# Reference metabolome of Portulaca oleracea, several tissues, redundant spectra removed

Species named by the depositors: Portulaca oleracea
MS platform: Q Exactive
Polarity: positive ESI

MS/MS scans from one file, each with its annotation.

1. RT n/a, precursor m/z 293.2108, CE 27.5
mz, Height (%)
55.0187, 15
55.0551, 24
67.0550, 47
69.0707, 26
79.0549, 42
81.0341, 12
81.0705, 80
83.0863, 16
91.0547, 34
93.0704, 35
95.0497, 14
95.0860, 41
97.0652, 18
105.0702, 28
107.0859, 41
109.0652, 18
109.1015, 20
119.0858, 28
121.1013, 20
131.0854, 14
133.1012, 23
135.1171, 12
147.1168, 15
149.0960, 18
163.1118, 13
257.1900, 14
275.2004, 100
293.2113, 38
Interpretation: The ion is C18H29O3+. Likely class: Fatty Acyls.
Fragment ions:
- 293.2113 = C18H29O3+ (precursor)
- 275.2004 = C18H27O2+ loss of H2O
- 257.1900 = C18H25O+ loss of 2 H2O
- 163.1118 = C11H15O+ loss of C7H14O2
- 149.0960 = C10H13O+ loss of C8H16O2
- 147.1168 = C11H15+ loss of C7H14O3
- 135.1171 = C10H15+ loss of C8H14O3
- 133.1012 = C10H13+ loss of C8H16O3
- 131.0854 = C10H11+ loss of C8H18O3
- 121.1013 = C9H13+ loss of C9H16O3
- 119.0858 = C9H11+ loss of C9H18O3
- 109.1015 = C8H13+ loss of C10H16O3
- 109.0652 = C7H9O+ loss of C11H20O2
- 107.0859 = C8H11+ loss of C10H18O3
- 105.0702 = C8H9+ loss of C10H20O3
- 97.0652 = C6H9O+ loss of C12H20O2
- 95.0860 = C7H11+ loss of C11H18O3
- 95.0497 = C6H7O+ loss of C12H22O2
- 93.0704 = C7H9+
- 91.0547 = C7H7+
- 83.0863 = C6H11+
- 81.0705 = C6H9+
- 81.0341 = C5H5O+
- 79.0549 = C6H7+
- 69.0707 = C5H9+
- 67.0550 = C5H7+
- 55.0551 = C4H7+
- 55.0187 = C3H3O+

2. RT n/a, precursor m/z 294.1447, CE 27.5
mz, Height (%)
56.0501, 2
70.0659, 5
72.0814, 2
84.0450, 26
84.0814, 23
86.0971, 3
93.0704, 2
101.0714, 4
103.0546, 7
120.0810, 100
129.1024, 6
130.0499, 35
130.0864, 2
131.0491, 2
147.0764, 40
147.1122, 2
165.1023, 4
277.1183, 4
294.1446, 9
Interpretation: Formula C14H19N3O4, ion [M+H]+. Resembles Phe-Gln (NC(=O)CCC(NC(=O)C(N)Cc1ccccc1)C(=O)O) but not peak for peak; possibly an isomer.
Fragment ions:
- 294.1446 = C14H20N3O4+ (precursor)
- 277.1183 = C14H17N2O4+ loss of NH3
- 165.1023 = C9H13N2O+ loss of C5H7NO3
- 147.1122 = C6H15N2O2+ loss of C8H5NO2
- 147.0764 = C5H11N2O3+ loss of C9H9NO
- 131.0491 = C9H7O+ loss of C5H13N3O3
- 130.0864 = C6H12NO2+ loss of C8H8N2O2
- 130.0499 = C5H8NO3+ loss of C9H12N2O
- 129.1024 = C6H13N2O+ loss of C8H7NO3
- 120.0810 = C8H10N+ loss of C6H10N2O4
- 101.0714 = C4H9N2O+ loss of C10H11NO3
- 86.0971 = C5H12N+
- 84.0814 = C5H10N+
- 84.0450 = C4H6NO+

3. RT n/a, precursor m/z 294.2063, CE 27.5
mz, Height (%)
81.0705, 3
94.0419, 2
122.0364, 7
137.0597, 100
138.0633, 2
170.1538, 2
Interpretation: The ion is C17H28NO3+.
Fragment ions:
- 137.0597 = C8H9O2+ loss of C9H19NO

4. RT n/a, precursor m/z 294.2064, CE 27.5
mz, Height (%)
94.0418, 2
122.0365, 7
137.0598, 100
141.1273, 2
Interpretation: The ion is C17H28NO3+.
Fragment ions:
- 137.0598 = C8H9O2+ loss of C9H19NO

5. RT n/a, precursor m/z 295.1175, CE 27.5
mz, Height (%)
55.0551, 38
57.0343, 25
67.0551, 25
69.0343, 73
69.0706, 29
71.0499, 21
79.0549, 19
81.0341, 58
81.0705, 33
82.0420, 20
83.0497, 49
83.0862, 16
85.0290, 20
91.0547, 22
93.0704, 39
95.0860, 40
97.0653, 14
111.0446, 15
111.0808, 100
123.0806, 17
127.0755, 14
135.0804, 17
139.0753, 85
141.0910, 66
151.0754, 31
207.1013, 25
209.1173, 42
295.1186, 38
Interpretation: The ion is C15H19O6+.
Fragment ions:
- 295.1186 = C15H19O6+ (precursor)
- 209.1173 = C12H17O3+ loss of C3H2O3
- 207.1013 = C12H15O3+ loss of C3H4O3
- 151.0754 = C9H11O2+ loss of C6H8O4
- 141.0910 = C8H13O2+ loss of C7H6O4
- 139.0753 = C8H11O2+ loss of C7H8O4
- 135.0804 = C9H11O+ loss of C6H8O5
- 127.0755 = C7H11O2+ loss of C8H8O4
- 123.0806 = C8H11O+ loss of C7H8O5
- 111.0808 = C7H11O+ loss of C8H8O5
- 111.0446 = C6H7O2+ loss of C9H12O4
- 97.0653 = C6H9O+ loss of C9H10O5
- 95.0860 = C7H11+
- 93.0704 = C7H9+
- 91.0547 = C7H7+
- 85.0290 = C4H5O2+
- 83.0862 = C6H11+
- 83.0497 = C5H7O+
- 81.0705 = C6H9+
- 81.0341 = C5H5O+
- 79.0549 = C6H7+
- 71.0499 = C4H7O+
- 69.0706 = C5H9+
- 69.0343 = C4H5O+
- 67.0551 = C5H7+
- 57.0343 = C3H5O+
- 55.0551 = C4H7+

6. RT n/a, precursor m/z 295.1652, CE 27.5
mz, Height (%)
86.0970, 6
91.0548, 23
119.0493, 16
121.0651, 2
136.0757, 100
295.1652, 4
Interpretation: Neutral formula C15H22N2O4 ([M+H]+); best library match H-Tyr-Leu-OH, SMILES O=C(O)C(CC(C)C)NC(=O)C(N)Cc1ccc(O)cc1. The spectrum does not separate it from H-Tyr-Ile-OH (CCC(C)C(NC(=O)C(N)Cc1ccc(O)cc1)C(=O)O). (Organic acids and derivatives > Carboxylic acids and derivatives).
Fragment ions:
- 295.1652 = C15H23N2O4+ (precursor)
- 136.0757 = C8H10NO+ loss of C7H13NO3
- 121.0651 = C8H9O+ loss of C7H14N2O3
- 119.0493 = C8H7O+ loss of C7H16N2O3
- 91.0548 = C7H7+
- 86.0970 = C5H12N+

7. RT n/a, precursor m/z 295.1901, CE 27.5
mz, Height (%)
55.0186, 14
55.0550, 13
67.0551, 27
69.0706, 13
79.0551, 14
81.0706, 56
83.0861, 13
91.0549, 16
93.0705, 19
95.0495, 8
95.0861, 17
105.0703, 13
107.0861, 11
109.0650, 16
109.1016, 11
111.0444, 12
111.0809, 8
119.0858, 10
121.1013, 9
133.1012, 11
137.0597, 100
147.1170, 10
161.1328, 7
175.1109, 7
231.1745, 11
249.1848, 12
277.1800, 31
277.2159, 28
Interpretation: The ion is C17H27O4+.
Fragment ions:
- 277.1800 = C17H25O3+ loss of H2O
- 249.1848 = C16H25O2+ loss of CH2O2
- 231.1745 = C16H23O+ loss of CH2O2 + H2O
- 161.1328 = C12H17+ loss of C5H10O4
- 147.1170 = C11H15+ loss of C6H12O4
- 137.0597 = C8H9O2+ loss of C9H18O2
- 133.1012 = C10H13+ loss of C7H14O4
- 121.1013 = C9H13+ loss of C8H14O4
- 119.0858 = C9H11+ loss of C8H16O4
- 111.0809 = C7H11O+ loss of C10H16O3
- 111.0444 = C6H7O2+ loss of C11H20O2
- 109.1016 = C8H13+ loss of C9H14O4
- 109.0650 = C7H9O+ loss of C10H18O3
- 107.0861 = C8H11+ loss of C9H16O4
- 105.0703 = C8H9+ loss of C9H18O4
- 95.0861 = C7H11+
- 95.0495 = C6H7O+
- 93.0705 = C7H9+
- 91.0549 = C7H7+
- 83.0861 = C6H11+
- 81.0706 = C6H9+
- 79.0551 = C6H7+
- 69.0706 = C5H9+
- 67.0551 = C5H7+
- 55.0550 = C4H7+
- 55.0186 = C3H3O+

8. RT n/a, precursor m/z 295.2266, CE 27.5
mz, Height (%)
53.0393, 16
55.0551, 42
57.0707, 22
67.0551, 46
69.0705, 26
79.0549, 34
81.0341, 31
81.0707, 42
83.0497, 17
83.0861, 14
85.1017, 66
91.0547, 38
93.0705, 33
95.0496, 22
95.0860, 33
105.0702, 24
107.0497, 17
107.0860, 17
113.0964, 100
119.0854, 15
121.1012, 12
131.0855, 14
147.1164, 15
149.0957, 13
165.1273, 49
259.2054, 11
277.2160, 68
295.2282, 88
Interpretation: The ion is C18H31O3+.
Possible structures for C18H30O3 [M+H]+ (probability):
- 8-(5-hexylfuran-2-yl)octanoic acid, CCCCCCc1ccc(CCCCCCCC(=O)O)o1, p=0.23
- other, p=0.77
Fragment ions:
- 295.2282 = C18H31O3+ (precursor)
- 277.2160 = C18H29O2+ loss of H2O
- 259.2054 = C18H27O+ loss of 2 H2O
- 165.1273 = C11H17O+ loss of C7H14O2
- 149.0957 = C10H13O+ loss of C8H18O2
- 147.1164 = C11H15+ loss of C7H16O3
- 131.0855 = C10H11+ loss of C8H20O3
- 121.1012 = C9H13+ loss of C9H18O3
- 119.0854 = C9H11+ loss of C9H20O3
- 113.0964 = C7H13O+ loss of C11H18O2
- 107.0860 = C8H11+ loss of C10H20O3
- 107.0497 = C7H7O+ loss of C11H24O2
- 105.0702 = C8H9+ loss of C10H22O3
- 95.0860 = C7H11+
- 95.0496 = C6H7O+
- 93.0705 = C7H9+
- 91.0547 = C7H7+
- 85.1017 = C6H13+
- 83.0861 = C6H11+
- 83.0497 = C5H7O+
- 81.0707 = C6H9+
- 81.0341 = C5H5O+
- 79.0549 = C6H7+
- 69.0705 = C5H9+
- 67.0551 = C5H7+
- 57.0707 = C4H9+
- 55.0551 = C4H7+
- 53.0393 = C4H5+

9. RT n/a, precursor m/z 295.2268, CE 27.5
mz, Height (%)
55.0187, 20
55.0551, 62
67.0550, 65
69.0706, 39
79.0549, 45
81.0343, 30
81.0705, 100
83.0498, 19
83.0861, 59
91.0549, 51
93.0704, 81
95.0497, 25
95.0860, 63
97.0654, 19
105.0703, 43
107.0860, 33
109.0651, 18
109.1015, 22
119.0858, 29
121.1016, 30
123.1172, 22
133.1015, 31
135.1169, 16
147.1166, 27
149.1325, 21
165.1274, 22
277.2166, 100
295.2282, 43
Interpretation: The ion is C18H31O3+.
Fragment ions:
- 295.2282 = C18H31O3+ (precursor)
- 277.2166 = C18H29O2+ loss of H2O
- 165.1274 = C11H17O+ loss of C7H14O2
- 149.1325 = C11H17+ loss of C7H14O3
- 147.1166 = C11H15+ loss of C7H16O3
- 135.1169 = C10H15+ loss of C8H16O3
- 133.1015 = C10H13+ loss of C8H18O3
- 123.1172 = C9H15+ loss of C9H16O3
- 121.1016 = C9H13+ loss of C9H18O3
- 119.0858 = C9H11+ loss of C9H20O3
- 109.1015 = C8H13+ loss of C10H18O3
- 109.0651 = C7H9O+ loss of C11H22O2
- 107.0860 = C8H11+ loss of C10H20O3
- 105.0703 = C8H9+ loss of C10H22O3
- 97.0654 = C6H9O+ loss of C12H22O2
- 95.0860 = C7H11+
- 95.0497 = C6H7O+
- 93.0704 = C7H9+
- 91.0549 = C7H7+
- 83.0861 = C6H11+
- 83.0498 = C5H7O+
- 81.0705 = C6H9+
- 81.0343 = C5H5O+
- 79.0549 = C6H7+
- 69.0706 = C5H9+
- 67.0550 = C5H7+
- 55.0551 = C4H7+
- 55.0187 = C3H3O+

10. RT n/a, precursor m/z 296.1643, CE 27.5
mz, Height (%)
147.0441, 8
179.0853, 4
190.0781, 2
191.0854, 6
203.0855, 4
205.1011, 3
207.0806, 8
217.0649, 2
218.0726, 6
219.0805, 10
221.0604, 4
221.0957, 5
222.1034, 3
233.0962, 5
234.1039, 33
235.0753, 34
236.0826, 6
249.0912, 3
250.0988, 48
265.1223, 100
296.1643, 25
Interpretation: The ion is C19H22NO2+. Likely class: Aporphines.
Fragment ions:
- 296.1643 = C19H22NO2+ (precursor)
- 265.1223 = C18H17O2+ loss of CH5N
- 250.0988 = C17H14O2+•
- 234.1039 = C17H14O+•
- 233.0962 = C17H13O+ loss of C2H9NO
- 221.0957 = C16H13O+ loss of C3H9NO
- 219.0805 = C16H11O+ loss of C3H11NO
- 207.0806 = C15H11O+ loss of C4H11NO
- 203.0855 = C16H11+ loss of C3H11NO2
- 191.0854 = C15H11+ loss of C4H11NO2
- 179.0853 = C14H11+ loss of C5H11NO2
- 147.0441 = C9H7O2+ loss of C10H15N

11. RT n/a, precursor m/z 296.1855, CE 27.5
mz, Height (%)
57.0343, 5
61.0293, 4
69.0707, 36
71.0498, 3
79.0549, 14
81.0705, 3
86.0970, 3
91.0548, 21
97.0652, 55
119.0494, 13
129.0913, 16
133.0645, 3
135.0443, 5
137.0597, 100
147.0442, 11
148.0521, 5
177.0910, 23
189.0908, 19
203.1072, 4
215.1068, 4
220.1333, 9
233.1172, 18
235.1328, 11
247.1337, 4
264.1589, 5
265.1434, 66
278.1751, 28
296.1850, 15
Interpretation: The ion is C16H26NO4+.
Fragment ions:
- 296.1850 = C16H26NO4+ (precursor)
- 278.1751 = C16H24NO3+ loss of H2O
- 265.1434 = C15H21O4+ loss of CH5N
- 264.1589 = C15H22NO3+ loss of CH4O
- 247.1337 = C15H19O3+ loss of CH7NO
- 235.1328 = C14H19O3+ loss of C2H7NO
- 233.1172 = C14H17O3+ loss of C2H9NO
- 220.1333 = C13H18NO2+ loss of C3H8O2
- 215.1068 = C14H15O2+ loss of C2H11NO2
- 177.0910 = C11H13O2+ loss of C5H13NO2
- 147.0442 = C9H7O2+ loss of C7H19NO2
- 137.0597 = C8H9O2+ loss of C8H17NO2
- 135.0443 = C8H7O2+ loss of C8H19NO2
- 129.0913 = C7H13O2+ loss of C9H13NO2
- 119.0494 = C8H7O+ loss of C8H19NO3
- 97.0652 = C6H9O+ loss of C10H17NO3
- 91.0548 = C7H7+
- 79.0549 = C6H7+
- 69.0707 = C5H9+
- 61.0293 = C2H5O2+
- 57.0343 = C3H5O+

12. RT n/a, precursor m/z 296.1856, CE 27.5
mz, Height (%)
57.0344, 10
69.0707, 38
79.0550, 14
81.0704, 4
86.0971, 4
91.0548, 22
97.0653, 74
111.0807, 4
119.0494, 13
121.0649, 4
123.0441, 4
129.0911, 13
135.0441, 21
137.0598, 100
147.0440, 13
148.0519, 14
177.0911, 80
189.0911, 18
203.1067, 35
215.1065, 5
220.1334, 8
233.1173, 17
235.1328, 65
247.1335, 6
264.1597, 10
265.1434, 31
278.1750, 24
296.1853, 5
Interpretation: The ion is C16H26NO4+.
Fragment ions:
- 296.1853 = C16H26NO4+ (precursor)
- 278.1750 = C16H24NO3+ loss of H2O
- 265.1434 = C15H21O4+ loss of CH5N
- 264.1597 = C15H22NO3+ loss of CH4O
- 247.1335 = C15H19O3+ loss of CH7NO
- 235.1328 = C14H19O3+ loss of C2H7NO
- 233.1173 = C14H17O3+ loss of C2H9NO
- 220.1334 = C13H18NO2+ loss of C3H8O2
- 215.1065 = C14H15O2+ loss of C2H11NO2
- 203.1067 = C13H15O2+ loss of C3H11NO2
- 177.0911 = C11H13O2+ loss of C5H13NO2
- 148.0519 = C9H8O2+•
- 147.0440 = C9H7O2+ loss of C7H19NO2
- 137.0598 = C8H9O2+ loss of C8H17NO2
- 135.0441 = C8H7O2+ loss of C8H19NO2
- 129.0911 = C7H13O2+ loss of C9H13NO2
- 123.0441 = C7H7O2+ loss of C9H19NO2
- 119.0494 = C8H7O+ loss of C8H19NO3
- 111.0807 = C7H11O+ loss of C9H15NO3
- 97.0653 = C6H9O+ loss of C10H17NO3
- 91.0548 = C7H7+
- 86.0971 = C5H12N+
- 79.0550 = C6H7+
- 69.0707 = C5H9+
- 57.0344 = C3H5O+

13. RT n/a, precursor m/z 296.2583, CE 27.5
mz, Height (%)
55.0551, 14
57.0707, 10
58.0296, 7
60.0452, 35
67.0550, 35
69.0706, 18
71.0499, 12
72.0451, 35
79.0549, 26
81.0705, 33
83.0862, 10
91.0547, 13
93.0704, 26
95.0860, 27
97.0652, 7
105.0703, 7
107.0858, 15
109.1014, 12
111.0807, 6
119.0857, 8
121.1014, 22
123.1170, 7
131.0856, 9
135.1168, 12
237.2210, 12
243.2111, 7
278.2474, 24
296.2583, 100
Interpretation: The ion is C18H34NO2+.
Fragment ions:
- 296.2583 = C18H34NO2+ (precursor)
- 278.2474 = C18H32NO+ loss of H2O
- 243.2111 = C18H27+ loss of 2 H2O + NH3
- 237.2210 = C16H29O+ loss of C2H5NO
- 135.1168 = C10H15+ loss of C8H19NO2
- 131.0856 = C10H11+ loss of C8H23NO2
- 123.1170 = C9H15+ loss of C9H19NO2
- 121.1014 = C9H13+ loss of C9H21NO2
- 119.0857 = C9H11+ loss of C9H23NO2
- 111.0807 = C7H11O+ loss of C11H23NO
- 109.1014 = C8H13+ loss of C10H21NO2
- 107.0858 = C8H11+ loss of C10H23NO2
- 105.0703 = C8H9+ loss of C10H25NO2
- 97.0652 = C6H9O+ loss of C12H25NO
- 95.0860 = C7H11+
- 93.0704 = C7H9+
- 91.0547 = C7H7+
- 83.0862 = C6H11+
- 81.0705 = C6H9+
- 79.0549 = C6H7+
- 72.0451 = C3H6NO+
- 71.0499 = C4H7O+
- 69.0706 = C5H9+
- 67.0550 = C5H7+
- 60.0452 = C2H6NO+
- 58.0296 = C2H4NO+
- 57.0707 = C4H9+
- 55.0551 = C4H7+

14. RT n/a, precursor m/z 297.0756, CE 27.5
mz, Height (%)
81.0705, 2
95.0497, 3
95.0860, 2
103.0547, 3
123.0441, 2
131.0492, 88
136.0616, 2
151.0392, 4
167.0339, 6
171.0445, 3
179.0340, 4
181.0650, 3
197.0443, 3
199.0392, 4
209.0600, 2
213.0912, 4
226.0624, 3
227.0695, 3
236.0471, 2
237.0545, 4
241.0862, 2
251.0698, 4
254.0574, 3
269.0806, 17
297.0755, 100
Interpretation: The ion is C17H13O5+.
Fragment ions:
- 297.0755 = C17H13O5+ (precursor)
- 269.0806 = C16H13O4+ loss of CO
- 251.0698 = C16H11O3+ loss of CH2O2
- 237.0545 = C15H9O3+ loss of C2H4O2
- 213.0912 = C14H13O2+ loss of C3O3
- 199.0392 = C12H7O3+ loss of C5H6O2
- 179.0340 = C9H7O4+ loss of C8H6O
- 167.0339 = C8H7O4+ loss of C9H6O
- 151.0392 = C8H7O3+ loss of C9H6O2
- 131.0492 = C9H7O+ loss of C8H6O4

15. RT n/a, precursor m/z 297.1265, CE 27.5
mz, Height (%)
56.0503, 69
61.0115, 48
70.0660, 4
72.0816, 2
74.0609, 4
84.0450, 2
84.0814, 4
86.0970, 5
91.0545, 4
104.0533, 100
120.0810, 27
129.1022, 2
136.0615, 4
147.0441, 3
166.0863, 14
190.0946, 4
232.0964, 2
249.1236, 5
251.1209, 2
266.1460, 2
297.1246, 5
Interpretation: [M+H]+ of H-Met-Phe-OH (C14H20N2O3S); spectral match. CSCCC(N)C(=O)NC(Cc1ccccc1)C(=O)O.
Fragment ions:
- 297.1246 = C14H21N2O3S+ (precursor)
- 251.1209 = C13H19N2OS+ loss of CH2O2
- 249.1236 = C13H17N2O3+ loss of CH4S
- 232.0964 = C13H14NO3+ loss of CH7NS
- 166.0863 = C9H12NO2+ loss of C5H9NOS
- 120.0810 = C8H10N+ phenylalanine immonium
- 104.0533 = C4H10NS+ loss of C10H11NO3
- 91.0545 = C7H7+ benzyl/tropylium
- 86.0970 = C5H12N+
- 84.0814 = C5H10N+
- 84.0450 = C4H6NO+
- 74.0609 = C3H8NO+
- 72.0816 = C4H10N+
- 70.0660 = C4H8N+
- 61.0115 = C2H5S+
- 56.0503 = C3H6N+

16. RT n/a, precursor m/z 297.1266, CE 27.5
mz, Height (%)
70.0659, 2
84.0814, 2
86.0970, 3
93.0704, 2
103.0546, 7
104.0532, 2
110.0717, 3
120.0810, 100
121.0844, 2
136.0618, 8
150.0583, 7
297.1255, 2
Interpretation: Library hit: H-Phe-Met-OH; C14H20N2O3S; [M+H]+; CSCCC(NC(=O)C(N)Cc1ccccc1)C(=O)O.
Fragment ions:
- 297.1255 = C14H21N2O3S+ (precursor)
- 150.0583 = C5H12NO2S+ loss of C9H9NO
- 120.0810 = C8H10N+ phenylalanine immonium
- 104.0532 = C4H10NS+ loss of C10H11NO3
- 103.0546 = C8H7+ loss of C6H14N2O3S
- 86.0970 = C5H12N+
- 84.0814 = C5H10N+
- 70.0659 = C4H8N+

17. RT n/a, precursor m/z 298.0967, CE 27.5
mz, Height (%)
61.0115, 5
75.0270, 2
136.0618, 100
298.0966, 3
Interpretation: [M+H]+, C11H15N5O3S, n1(C2OC(CSC)C(O)C2O)cnc2c(N)ncnc21, 5'-methylthioadenosine [level 2]. Compound class: 5-deoxyribonucleosides.
Fragment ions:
- 298.0966 = C11H16N5O3S+ (precursor)
- 136.0618 = C5H6N5+ protonated adenine
- 75.0270 = C3H7S+
- 61.0115 = C2H5S+

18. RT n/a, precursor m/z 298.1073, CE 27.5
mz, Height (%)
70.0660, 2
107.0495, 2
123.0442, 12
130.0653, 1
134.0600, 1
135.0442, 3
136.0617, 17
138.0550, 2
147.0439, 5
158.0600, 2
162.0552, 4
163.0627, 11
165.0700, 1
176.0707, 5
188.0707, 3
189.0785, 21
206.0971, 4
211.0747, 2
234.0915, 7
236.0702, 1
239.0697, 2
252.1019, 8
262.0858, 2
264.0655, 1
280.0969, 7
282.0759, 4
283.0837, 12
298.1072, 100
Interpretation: The ion is C17H16NO4+.
Possible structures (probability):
- C[N+]12C=Cc3cc(O)c(O)cc3C1Cc1cc(O)c(O)cc12 as [M]+ (in silico), p=0.20
- Oc1cc2c(cc1O)C1=Cc3ccc(O)c(O)c3CN1CC2 as [M+H]+, p=0.07
- other, p=0.73
Fragment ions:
- 298.1072 = C17H16NO4+ (precursor)
- 283.0837 = C16H13NO4+•
- 282.0759 = C16H12NO4+ loss of CH4
- 280.0969 = C17H14NO3+ loss of H2O
- 264.0655 = C16H10NO3+ loss of CH6O
- 262.0858 = C17H12NO2+ loss of 2 H2O
- 252.1019 = C16H14NO2+ loss of CH2O2
- 239.0697 = C15H11O3+ loss of C2H5NO
- 236.0702 = C15H10NO2+ loss of C2H6O2
- 234.0915 = C16H12NO+ loss of CH2O2 + H2O
- 211.0747 = C14H11O2+ loss of C3H5NO2
- 206.0971 = C15H12N+ loss of C2H4O4
- 189.0785 = C11H11NO2+•
- 188.0707 = C11H10NO2+ loss of C6H6O2
- 176.0707 = C10H10NO2+ loss of C7H6O2
- 163.0627 = C9H9NO2+•
- 162.0552 = C9H8NO2+ loss of C8H8O2
- 158.0600 = C10H8NO+ loss of C7H8O3
- 147.0439 = C9H7O2+ loss of C8H9NO2
- 138.0550 = C7H8NO2+ loss of C10H8O2
- 135.0442 = C8H7O2+ loss of C9H9NO2
- 134.0600 = C8H8NO+ loss of C9H8O3
- 130.0653 = C9H8N+ loss of C8H8O4
- 123.0442 = C7H7O2+ loss of C10H9NO2
- 107.0495 = C7H7O+ loss of C10H9NO3
- 70.0660 = C4H8N+

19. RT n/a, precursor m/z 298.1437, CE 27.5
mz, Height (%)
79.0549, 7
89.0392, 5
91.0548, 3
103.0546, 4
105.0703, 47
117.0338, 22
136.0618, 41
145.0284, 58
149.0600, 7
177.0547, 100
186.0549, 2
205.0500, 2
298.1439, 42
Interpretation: The ion is C18H20NO3+. Likely class: Cinnamic acids and derivatives.
Fragment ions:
- 298.1439 = C18H20NO3+ (precursor)
- 177.0547 = C10H9O3+ loss of C8H11N
- 149.0600 = C9H9O2+ loss of C9H11NO
- 145.0284 = C9H5O2+ loss of C9H15NO
- 117.0338 = C8H5O+ loss of C10H15NO2
- 105.0703 = C8H9+ loss of C10H11NO3
- 89.0392 = C7H5+
- 79.0549 = C6H7+

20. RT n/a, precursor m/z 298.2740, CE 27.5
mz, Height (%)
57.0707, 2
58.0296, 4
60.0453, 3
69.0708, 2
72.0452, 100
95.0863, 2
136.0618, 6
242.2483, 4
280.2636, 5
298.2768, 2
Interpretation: The ion is C18H36NO2+.
Fragment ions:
- 298.2768 = C18H36NO2+ (precursor)
- 280.2636 = C18H34NO+ loss of H2O
- 242.2483 = C15H32NO+ loss of C3H4O
- 72.0452 = C3H6NO+

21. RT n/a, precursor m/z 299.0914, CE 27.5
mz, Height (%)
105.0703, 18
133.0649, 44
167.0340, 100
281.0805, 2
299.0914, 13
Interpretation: The ion is C17H15O5+. Likely class: Homoisoflavonoids.
Possible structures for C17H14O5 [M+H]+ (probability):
- Cc1c(O)cc2c(c1O)C(=O)C(=Cc1ccc(O)cc1)CO2, p=0.26
- COc1cc(O)c2c(c1)OCC(=Cc1ccc(O)cc1)C2=O, p=0.05
- COc1cc(O)c2c(c1)OCC(=Cc1ccccc1O)C2=O, p=0.04
- other, p=0.65
Fragment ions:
- 299.0914 = C17H15O5+ (precursor)
- 167.0340 = C8H7O4+ loss of C9H8O
- 133.0649 = C9H9O+ loss of C8H6O4
- 105.0703 = C8H9+ loss of C9H6O5

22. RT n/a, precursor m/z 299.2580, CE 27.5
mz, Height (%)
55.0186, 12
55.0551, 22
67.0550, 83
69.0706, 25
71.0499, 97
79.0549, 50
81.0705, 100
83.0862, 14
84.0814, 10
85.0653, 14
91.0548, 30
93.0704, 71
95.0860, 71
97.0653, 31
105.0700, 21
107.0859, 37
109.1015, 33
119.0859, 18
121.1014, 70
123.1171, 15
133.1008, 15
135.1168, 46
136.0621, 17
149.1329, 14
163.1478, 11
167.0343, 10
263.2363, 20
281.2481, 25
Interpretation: The ion is C18H35O3+.
Fragment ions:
- 281.2481 = C18H33O2+ loss of H2O
- 263.2363 = C18H31O+ loss of 2 H2O
- 163.1478 = C12H19+ loss of C6H16O3
- 149.1329 = C11H17+ loss of C7H18O3
- 135.1168 = C10H15+ loss of C8H20O3
- 133.1008 = C10H13+ loss of C8H22O3
- 123.1171 = C9H15+ loss of C9H20O3
- 121.1014 = C9H13+ loss of C9H22O3
- 119.0859 = C9H11+ loss of C9H24O3
- 109.1015 = C8H13+ loss of C10H22O3
- 107.0859 = C8H11+ loss of C10H24O3
- 105.0700 = C8H9+ loss of C10H26O3
- 97.0653 = C6H9O+
- 95.0860 = C7H11+
- 93.0704 = C7H9+
- 91.0548 = C7H7+
- 85.0653 = C5H9O+
- 83.0862 = C6H11+
- 81.0705 = C6H9+
- 79.0549 = C6H7+
- 71.0499 = C4H7O+
- 69.0706 = C5H9+
- 67.0550 = C5H7+
- 55.0551 = C4H7+
- 55.0186 = C3H3O+
